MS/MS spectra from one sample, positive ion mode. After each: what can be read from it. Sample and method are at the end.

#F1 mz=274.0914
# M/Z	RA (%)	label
130.050	100	C5H8NO3+ loss of C6H8O4
97.028	74	C5H5O2+ loss of C6H11NO5
238.071	61	C11H12NO5+ loss of 2 H2O
192.066	26	C10H10NO3+ loss of CH6O4
84.044	23	C4H6NO+ loss of C7H10O6
114.055	15	C5H8NO2+ loss of C6H8O5
164.071	14	C9H10NO2+ loss of C2H6O5
226.072	13
142.050	12	C6H8NO3+ loss of C5H8O4
256.081	11	C11H14NO6+ loss of H2O
109.028	10	C6H5O2+ loss of C5H11NO5
161.961	7
154.050	7	C7H8NO3+ loss of C4H8O4
81.033	7	C5H5O+ loss of C6H11NO6
143.950	4
69.033	4
115.955	4
187.939	3
127.039	3
113.024	3
239.075	3
85.028	2
Best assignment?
Ion formula C11H16NO7+; adduct and structure open. Elutes at 1.6 min.
Structure candidates for C11H17NO8 [M+H-H2O]+, most likely first: N-Fructosyl pyroglutamate, O=C(O)C1CCC(=O)N1CC1(O)OC(CO)C(O)C1O, p=0.12; O=C(O)C1CCC(=O)N1CC1(O)OCC(O)C(O)C1O, p=0.07; O=C(CN1C(=O)CCC1C(=O)O)C(O)C(O)C(O)CO, p=0.04; not listed, p=0.77

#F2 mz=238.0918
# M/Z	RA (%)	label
113.023	100	C5H5O3+ loss of C3H11NO4
105.033	67	C7H5O+ loss of CH11NO6
163.075	66
167.033	65	C8H7O4+ loss of H9NO3
74.060	49
139.039	44	C7H7O3+ loss of CH9NO4
185.044	34	C8H9O5+ loss of 2 H2O + NH3
155.034	31	C7H7O4+ loss of CH9NO3
83.049	31	C5H7O+ loss of C3H9NO6
59.049	30	C3H7O+ loss of C5H9NO6
111.044	25	C6H7O2+ loss of C2H9NO5
97.028	24	C5H5O2+ loss of C3H11NO5
146.060	12
95.013	12	C5H3O2+ loss of C3H13NO5
85.028	12	C4H5O2+ loss of C4H11NO5
192.066	11
109.028	11	C6H5O2+ loss of C2H11NO5
238.092	10	C8H16NO7+ (precursor)
81.033	10	C5H5O+ loss of C3H11NO6
69.034	9	C4H5O+ loss of C4H11NO6
125.023	9	C6H5O3+ loss of C2H11NO4
115.039	9	C5H7O3+ loss of C3H9NO4
Identity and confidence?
Ion formula C8H16NO7+; adduct and structure open. Elutes at 1.6 min.

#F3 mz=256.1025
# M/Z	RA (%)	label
113.023	100	C5H5O3+ loss of C3H13NO5
167.034	63	C8H7O4+ loss of H11NO4
97.028	56	C5H5O2+ loss of C3H13NO6
185.044	42	C8H9O5+ loss of H9NO3
139.039	36	C7H7O3+ loss of CH11NO5
125.023	27	C6H5O3+ loss of C2H13NO5
85.028	26	C4H5O2+ loss of C4H13NO6
95.013	21	C5H3O2+ loss of C3H15NO6
69.033	21	C4H5O+ loss of C4H13NO7
163.075	21
95.049	18	C6H7O+ loss of C2H11NO7
172.976	12
124.039	9
192.065	9
155.034	9	C7H7O4+ loss of CH11NO4
105.034	8	C7H5O+ loss of CH13NO7
83.049	8	C5H7O+ loss of C3H11NO7
143.034	8	C6H7O4+ loss of C2H11NO4
111.044	7	C6H7O2+ loss of C2H11NO6
115.040	7	C5H7O3+ loss of C3H11NO5
190.987	7
210.112	6
Annotation?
Ion C8H18NO8+, likely [M+NH4]+ of C8H14O8; structure open. Elutes at 1.6 min.
Structure candidates for C8H14O8 [M+NH4]+, most likely first: 3-Deoxy-manno-oct-2-ulosonic acid, O=C(O)C1(O)CC(O)C(O)C(C(O)CO)O1, p=0.11; O=C(O)C(=O)CC(O)C(O)C(O)C(O)CO, p=0.05; O=C(O)CC(O)C1OC(O)C(O)C(O)C1O, p=0.04; not listed, p=0.80

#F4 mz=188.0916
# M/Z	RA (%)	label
188.092	100	C8H14NO4+ (precursor)
146.081	88	C6H12NO3+ loss of C2H2O
84.044	54	C4H6NO+ loss of C4H8O3
142.086	51	C7H12NO2+ loss of CH2O2
83.049	41	C5H7O+ loss of C3H7NO3
173.083	34
102.037	30
69.033	29	C4H5O+ loss of C4H9NO3
81.033	27	C5H5O+ loss of C3H9NO3
85.028	26	C4H5O2+ loss of C4H9NO2
111.044	26	C6H7O2+ loss of C2H7NO2
143.045	26
100.076	24	C5H10NO+ loss of C3H4O3
113.963	23
128.071	23	C6H10NO2+ loss of C2H4O2
109.101	23
67.054	22	C5H7+ loss of C3H7NO4
142.123	21
170.081	20	C8H12NO3+ loss of H2O
75.026	19
100.039	16	C4H6NO2+ loss of C4H8O2
81.070	10	C6H9+ loss of C2H5NO4
Which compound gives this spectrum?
Ion formula C8H14NO4+; adduct and structure open. Elutes at 1.6 min.

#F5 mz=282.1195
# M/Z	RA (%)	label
150.077	100	C6H8N5+ loss of C5H8O4
57.034	12	C3H5O+
123.079	12	C6H9N3+•
103.039	10	C4H7O3+ loss of C7H9N5O
97.028	10	C5H5O2+ loss of C6H11N5O2
85.028	9	C4H5O2+ loss of C7H11N5O2
69.033	9	C4H5O+
247.024	8
122.071	6	C6H8N3+ loss of C5H8N2O4
71.049	5	C4H7O+
75.044	5	C3H7O2+
151.028	5
150.026	3
165.077	3
71.013	3
99.044	3
127.039	2
86.096	2
111.043	2
124.082	2
229.072	2
74.060	2
Identity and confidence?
Ion formula C11H16N5O4+; adduct and structure open. Elutes at 1.6 min.

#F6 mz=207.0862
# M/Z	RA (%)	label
69.034	100	C4H5O+ loss of C4H10O5
83.049	79	C5H7O+ loss of C3H8O5
125.023	60	C6H5O3+ loss of C2H10O3
129.055	47	C6H9O3+ loss of C2H6O3
111.044	38	C6H7O2+ loss of C2H8O4
73.065	35	C4H9O+ loss of C4H6O5
146.081	25
97.028	24	C5H5O2+ loss of C3H10O4
81.033	22	C5H5O+ loss of C3H10O5
144.065	18
59.049	15	C3H7O+ loss of C5H8O5
162.076	15
162.055	12
189.075	12	C8H13O5+ loss of H2O
142.086	12
55.055	10	C4H7+ loss of C4H8O6
71.013	10	C3H3O2+ loss of C5H12O4
85.028	8	C4H5O2+ loss of C4H10O4
188.071	8
127.039	8	C6H7O3+ loss of C2H8O3
116.963	7
74.060	7
Identity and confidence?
Ion C8H15O6+, likely [M+H]+ of C8H14O6; structure open. Elutes at 1.6 min.

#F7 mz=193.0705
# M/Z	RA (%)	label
69.033	100	C4H5O+ loss of C3H8O5
87.044	91	C4H7O2+ loss of C3H6O4
97.028	54	C5H5O2+ loss of C2H8O4
111.044	45	C6H7O2+ loss of CH6O4
85.028	32	C4H5O2+ loss of C3H8O4
129.054	22	C6H9O3+ loss of CH2O2 + H2O
161.059	22
59.049	18	C3H7O+ loss of C4H6O5
133.065	16
99.044	14	C5H7O2+ loss of C2H6O4
101.060	12	C5H9O2+ loss of C2H4O4
95.049	11	C6H7O+ loss of CH6O5
83.049	11	C5H7O+ loss of C2H6O5
105.070	11
139.039	8	C7H7O3+ loss of 3 H2O
133.028	8
81.033	8	C5H5O+ loss of C2H8O5
101.023	8	C4H5O3+ loss of C3H8O3
83.013	7	C4H3O2+ loss of C3H10O4
71.049	7	C4H7O+ loss of C3H6O5
115.039	7	C5H7O3+ loss of C2H6O3
129.018	6	C5H5O4+ loss of C2H8O2
Which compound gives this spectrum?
Ion C7H13O6+, likely [M+H]+ of C7H12O6; structure open. Elutes at 1.6 min.
Structure candidates for C7H12O6 [M+H]+, most likely first: 3,4-dihydroxy-6-(hydroxymethyl)-5-methoxyoxan-2-one, COC1C(CO)OC(=O)C(O)C1O, p=0.05; COCC(O)C1OC(=O)C(O)C1O (in silico), p=0.05; not listed, p=0.90

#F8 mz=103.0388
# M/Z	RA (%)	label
85.028	100	C4H5O2+ loss of H2O
103.039	59	C4H7O3+ (precursor)
57.034	31	C3H5O+ loss of CH2O2
74.096	21
60.044	11
58.065	9
56.965	9
61.028	8	C2H5O2+ loss of C2H2O
84.960	4
74.060	3
61.040	3
86.060	3
70.013	3
85.065	2
59.049	2
86.032	2
72.080	2
Annotation?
Ion C4H7O3+, likely [M+H]+ of C4H6O3; structure open. Elutes at 1.6 min.
Structure candidates for C4H6O3 [M+H]+, most likely first: Acetoacetic acid, CC(=O)CC(=O)O, p=0.29; T-HCA, O=C(O)C=CCO, p=0.08; not listed, p=0.63

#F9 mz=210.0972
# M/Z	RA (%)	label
87.044	100	C4H7O2+ loss of C3H9NO4
69.033	77	C4H5O+ loss of C3H11NO5
97.028	74	C5H5O2+ loss of C2H11NO4
129.018	61	C5H5O4+ loss of C2H11NO2
177.054	52
111.044	42	C6H7O2+ loss of CH9NO4
129.054	41	C6H9O3+ loss of CH7NO3
149.059	40
139.002	32
85.028	28	C4H5O2+ loss of C3H11NO4
111.008	27	C5H3O3+ loss of C2H13NO3
157.013	18
191.070	16
136.039	16
121.065	15
131.049	14
101.060	14	C5H9O2+ loss of C2H7NO4
138.055	12
147.065	12	C6H11O4+ loss of CH5NO2
81.033	12	C5H5O+ loss of C2H11NO5
178.058	12
193.097	12
Annotation?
Ion C7H16NO6+, likely [M+NH4]+ of C7H12O6; structure open. Elutes at 1.7 min.

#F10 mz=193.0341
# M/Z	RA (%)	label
139.002	100
129.018	96	C5H5O4+ loss of CH2O2 + H2O
111.008	76	C5H3O3+ loss of CH6O4
69.033	49	C4H5O+ loss of C2H4O6
87.044	48	C4H7O2+ loss of C2H2O5
97.028	26	C5H5O2+ loss of CH4O5
111.044	24
161.059	23
68.997	22	C3HO2+ loss of C3H8O5
133.065	20
59.049	16	C3H7O+ loss of C3H2O6
85.028	15	C4H5O2+ loss of C2H4O5
133.028	13
157.013	12	C6H5O5+ loss of 2 H2O
99.044	10
129.054	10
105.070	10
83.012	8	C4H3O2+ loss of C2H6O5
101.023	7	C4H5O3+ loss of C2H4O4
81.033	7	C5H5O+ loss of CH4O6
146.081	6
83.049	6
What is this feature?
Ion C6H9O7+, likely [M+H]+ of C6H8O7; structure open. Elutes at 1.7 min.
Structure candidates for C6H8O7 [M+H]+, most likely first: Citric acid, O=C(O)CC(O)(CC(=O)O)C(=O)O, p=0.47; 2-(dioxiran-3-ylmethyl)-2-hydroxybutanedioic acid, O=C(O)CC(O)(CC1OO1)C(=O)O, p=0.06; 2-[(3R)-3,5,5-trihydroxy-2-oxooxolan-3-yl]acetic acid, O=C(O)CC1(O)CC(O)(O)OC1=O, p=0.03; not listed, p=0.44

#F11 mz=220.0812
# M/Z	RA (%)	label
167.034	100	C8H7O4+ loss of 2 H2O + NH3
155.034	38	C7H7O4+ loss of CH7NO2
185.045	15	C8H9O5+ loss of H2O + NH3
113.023	15	C5H5O3+ loss of C3H9NO3
139.039	11	C7H7O3+ loss of CH7NO3
85.028	10	C4H5O2+ loss of C4H9NO4
137.023	10	C7H5O3+ loss of CH9NO3
89.059	10	C4H9O2+ loss of C4H5NO4
121.028	9	C7H5O2+ loss of CH9NO4
95.013	7	C5H3O2+ loss of C3H11NO4
57.070	7	C4H9+ loss of C4H5NO6
111.044	7	C6H7O2+ loss of C2H7NO4
125.023	7	C6H5O3+ loss of C2H9NO3
205.159	4
57.033	4
141.055	4
97.028	4
103.038	3
55.054	3
86.060	3
81.033	3
156.037	3
What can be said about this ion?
Ion C8H14NO6+, likely [M+NH4]+ of C8H10O6; structure open. Elutes at 1.7 min.
Structure candidates for C8H10O6 [M+NH4]+, most likely first: 5-(1,2,3-trihydroxypropyl)furan-2-carboxylic acid, O=C(O)c1ccc(C(O)C(O)CO)o1, p=0.48; 6-(1,2-dihydroxyethyl)oxepane-3,4,5-trione, O=C1COCC(C(O)CO)C(=O)C1=O, p=0.10; O=C1C=C2C(O)C(CO)OC(O)C2O1, p=0.06; not listed, p=0.36

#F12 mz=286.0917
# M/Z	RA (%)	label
124.039	100	C6H6NO2+ loss of C6H10O5
141.018	82	C6H5O4+ loss of C6H11NO3
57.034	50	C3H5O+
75.044	50	C3H7O2+
93.055	42	C3H9O3+ loss of C9H7NO4
286.091	32	C12H16NO7+ (precursor)
69.070	15	C5H9+
106.028	14	C6H4NO+ loss of C6H12O6
85.028	13	C4H5O2+
250.071	11	C12H12NO5+ loss of 2 H2O
159.028	10	C6H7O5+ loss of C6H9NO2
111.117	10
186.075	10	C8H12NO4+ loss of C4H4O3
69.033	9	C4H5O+
125.023	9	C6H5O3+ loss of C6H11NO4
97.028	4	C5H5O2+ loss of C7H11NO5
95.013	4	C5H3O2+ loss of C7H13NO5
253.085	4
109.028	4
268.080	4
137.060	4
157.050	4
What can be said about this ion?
Ion formula C12H16NO7+; adduct and structure open. Elutes at 1.7 min.
Structure candidates for C12H15NO7 [M+H]+, most likely first: O=CC(O)C(O)C(O)C(O)COC(=O)c1ccncc1, p=0.11; not listed, p=0.89

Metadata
The study covers: Bacteria, Fungi
Instrument: Q Exactive Plus
Preparation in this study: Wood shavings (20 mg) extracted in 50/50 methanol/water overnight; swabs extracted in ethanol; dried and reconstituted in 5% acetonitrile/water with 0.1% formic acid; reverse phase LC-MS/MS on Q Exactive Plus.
Run details: extract: 50% methanol soak; material: wood shavings extract; method: reverse phase LC-MS/MS, Q Exactive Plus
Dataset: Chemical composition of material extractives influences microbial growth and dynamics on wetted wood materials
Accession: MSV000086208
